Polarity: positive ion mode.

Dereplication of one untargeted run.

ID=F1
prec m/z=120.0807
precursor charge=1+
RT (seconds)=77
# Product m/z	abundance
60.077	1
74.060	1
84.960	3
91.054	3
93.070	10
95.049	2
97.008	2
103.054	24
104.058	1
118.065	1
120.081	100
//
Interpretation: Main product ions: 103.054 C8H7+, 93.070 C7H9+, 91.054 C7H7+. Ion formula C8H10N+; adduct and structure open.

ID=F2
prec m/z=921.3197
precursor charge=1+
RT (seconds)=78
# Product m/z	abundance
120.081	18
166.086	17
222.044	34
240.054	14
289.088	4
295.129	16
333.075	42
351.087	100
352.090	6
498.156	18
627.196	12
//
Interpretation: Not annotated.

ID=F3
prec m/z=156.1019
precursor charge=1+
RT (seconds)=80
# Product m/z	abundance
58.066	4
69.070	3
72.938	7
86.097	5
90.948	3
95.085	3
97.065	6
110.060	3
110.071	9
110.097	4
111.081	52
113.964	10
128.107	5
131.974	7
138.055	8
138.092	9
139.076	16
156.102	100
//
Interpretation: Peaks explained: 139.076 C8H11O2+, 111.081 C7H11O+. Ion formula C8H14NO2+; adduct and structure open.

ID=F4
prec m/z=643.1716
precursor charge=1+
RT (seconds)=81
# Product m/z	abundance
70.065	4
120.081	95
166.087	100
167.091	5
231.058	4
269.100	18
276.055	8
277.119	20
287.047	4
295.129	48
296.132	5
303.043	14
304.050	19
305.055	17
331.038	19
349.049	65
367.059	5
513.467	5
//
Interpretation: Unknown.

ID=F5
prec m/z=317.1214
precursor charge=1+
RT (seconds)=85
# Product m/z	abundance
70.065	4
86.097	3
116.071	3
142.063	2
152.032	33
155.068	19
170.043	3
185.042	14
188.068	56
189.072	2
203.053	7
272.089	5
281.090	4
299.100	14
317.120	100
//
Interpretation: Peaks explained: 185.042 C6H10NaO5+, 155.068 C6H12NaO3+. Ion C12H22NaO8+, likely [M+Na]+ of C12H22O8; structure open.

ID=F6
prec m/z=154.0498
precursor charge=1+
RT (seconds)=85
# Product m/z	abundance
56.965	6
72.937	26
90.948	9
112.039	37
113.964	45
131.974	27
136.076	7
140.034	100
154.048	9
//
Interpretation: Main product ions: 140.034 C6H6NO3+, 112.039 C5H6NO2+. Ion C7H8NO3+, likely [M+H]+ of C7H7NO3; structure open. Likely class: Pyridines and derivatives.
Structure candidates for C7H7NO3 [M+H]+, most likely first: methyl 3-hydroxypyridine-2-carboxylate, COC(=O)c1ncccc1O, p=0.09; methyl 5-hydroxypyridine-2-carboxylate, COC(=O)c1ccc(O)cn1, p=0.06; methyl 4-methylidene-5-oxo-1H-pyrrole-2-carboxylate, C=C1C=C(C(=O)OC)NC1=O, p=0.03; none of these, p=0.82

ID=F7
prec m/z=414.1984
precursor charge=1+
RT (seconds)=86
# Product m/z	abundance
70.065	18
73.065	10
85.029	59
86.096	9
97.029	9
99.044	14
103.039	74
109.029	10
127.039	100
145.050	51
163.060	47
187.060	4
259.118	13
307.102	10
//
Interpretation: Fragments: 127.039 C6H7O3+, 103.039 C4H7O3+. Ion C16H32NO11+, likely [M+NH4]+ of C16H28O11; structure open.

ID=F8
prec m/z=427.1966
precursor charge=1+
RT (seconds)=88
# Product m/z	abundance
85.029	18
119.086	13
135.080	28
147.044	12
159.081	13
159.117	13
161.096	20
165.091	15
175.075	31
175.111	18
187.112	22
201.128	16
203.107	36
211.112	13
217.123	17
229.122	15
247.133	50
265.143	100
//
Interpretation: Fragment formulas: 265.143 C15H21O4+, 247.133 C15H19O3+, 203.107 C13H15O2+, 175.075 C11H11O2+. Ion C21H31O9+, likely [M+H]+ of C21H30O9; structure open.

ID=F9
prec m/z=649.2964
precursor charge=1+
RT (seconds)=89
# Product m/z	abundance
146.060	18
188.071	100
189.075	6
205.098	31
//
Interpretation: No annotation.

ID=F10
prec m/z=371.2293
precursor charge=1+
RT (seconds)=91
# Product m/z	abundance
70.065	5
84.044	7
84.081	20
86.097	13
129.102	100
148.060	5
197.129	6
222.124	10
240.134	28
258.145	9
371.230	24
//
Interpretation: Assigned ions: 258.145 C11H20N3O4+, 240.134 C11H18N3O3+, 222.124 C11H16N3O2+, 129.102 C6H13N2O+, 86.097 C5H12N+, 84.081 C5H10N+. Ion formula C17H31N4O5+; adduct and structure open.
Structure candidates, most likely first: Glu-Lys-Leu, CC(C)CC(NC(=O)C(CCCCN)NC(=O)C(N)CCC(=O)O)C(=O)O as [M+H-H2O]+, p=0.06; CC(C)CC(NC(=O)C(CCCCN)NC(=O)C1CCC(=O)N1)C(=O)O as [M+H]+ (in silico), p=0.04; Glu-Lys-Ile, CCC(C)C(NC(=O)C(CCCCN)NC(=O)C(N)CCC(=O)O)C(=O)O as [M+H-H2O]+, p=0.04; none of these, p=0.86

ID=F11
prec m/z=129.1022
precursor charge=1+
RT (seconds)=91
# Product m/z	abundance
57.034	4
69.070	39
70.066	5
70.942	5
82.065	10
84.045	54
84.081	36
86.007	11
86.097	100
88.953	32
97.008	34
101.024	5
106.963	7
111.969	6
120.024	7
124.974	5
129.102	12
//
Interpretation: Fragments: 86.097 C5H12N+, 84.045 C4H6NO+. Ion formula C6H13N2O+; adduct and structure open. May be an in-source fragment.

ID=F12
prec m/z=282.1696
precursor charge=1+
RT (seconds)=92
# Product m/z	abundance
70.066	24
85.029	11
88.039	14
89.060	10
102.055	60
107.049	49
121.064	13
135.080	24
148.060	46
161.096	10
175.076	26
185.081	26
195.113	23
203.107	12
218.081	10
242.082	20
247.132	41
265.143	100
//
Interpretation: Peaks explained: 265.143 C15H21O4+, 247.132 C15H19O3+, 185.081 C9H13O4+, 135.080 C9H11O+, 121.064 C8H9O+, 107.049 C7H7O+. Ion formula C15H24NO4+; adduct and structure open.
